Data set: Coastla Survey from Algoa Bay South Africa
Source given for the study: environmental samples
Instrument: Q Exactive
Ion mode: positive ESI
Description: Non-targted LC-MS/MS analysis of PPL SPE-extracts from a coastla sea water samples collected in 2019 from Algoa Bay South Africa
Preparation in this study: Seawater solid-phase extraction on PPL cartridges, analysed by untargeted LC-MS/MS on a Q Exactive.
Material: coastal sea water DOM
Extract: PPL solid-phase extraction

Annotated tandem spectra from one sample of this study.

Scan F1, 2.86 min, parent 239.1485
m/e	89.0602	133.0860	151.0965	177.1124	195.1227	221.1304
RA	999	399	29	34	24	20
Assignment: Composition C10H23O6+; not identified further. Likely class: Organooxygen compounds. Possibly formed in the source. Estimated probability 1.00.
Peak assignments: 89.0602 C4H9O2+; 133.0860 C6H13O3+

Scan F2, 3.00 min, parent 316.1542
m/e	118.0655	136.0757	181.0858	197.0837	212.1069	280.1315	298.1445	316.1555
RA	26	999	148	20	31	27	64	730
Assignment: Composition C18H22NO4+; not identified further. Estimated probability 1.00.
Peak assignments: 136.0757 C8H10NO+; 181.0858 C10H13O3+; 298.1445 C18H20NO3+ (H2O lost); 316.1555 C18H22NO4+ (precursor)

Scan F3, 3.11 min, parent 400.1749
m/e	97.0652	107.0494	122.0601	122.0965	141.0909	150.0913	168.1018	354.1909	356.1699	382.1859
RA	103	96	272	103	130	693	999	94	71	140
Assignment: Best ion formula, uncertain: C22H26NO6+. Another ion of the same compound would help confirm this. Estimated probability 0.69.
Peak assignments: 97.0652 C6H9O+; 107.0494 C7H7O+; 122.0601 C7H8NO+; 122.0965 C8H12N+; 141.0909 C8H13O2+; 150.0913 C9H12NO+; 168.1018 C9H14NO2+

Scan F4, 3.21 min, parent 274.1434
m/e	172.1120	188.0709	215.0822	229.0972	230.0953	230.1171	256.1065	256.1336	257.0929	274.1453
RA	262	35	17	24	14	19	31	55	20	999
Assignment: Composition C16H20NO3+; not identified further. Estimated probability 0.99.
Peak assignments: 172.1120 C12H14N+; 188.0709 C11H10NO2+ (C5H10O lost); 230.1171 C14H16NO2+ (C2H4O lost); 256.1336 C16H18NO2+ (H2O lost); 274.1453 C16H20NO3+ (precursor)
Candidates for C16H19NO3 [M+H]+, with the chance of each: CCc1cccc2c3c([nH]c12)C(C)(CC(=O)O)OCC3 (0.42); Cc1ccc(C)c2c3c([nH]c12)C(C)(CC(=O)O)OCC3 (0.06); not listed (0.52)

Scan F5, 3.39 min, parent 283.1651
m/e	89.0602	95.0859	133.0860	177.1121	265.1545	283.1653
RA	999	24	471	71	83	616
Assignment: Best ion formula, uncertain: C14H23N2O4+. Another ion of the same compound would help confirm this. Estimated probability 0.78.
Peak assignments: 265.1545 C14H21N2O3+ (H2O lost); 283.1653 C14H23N2O4+ (precursor)
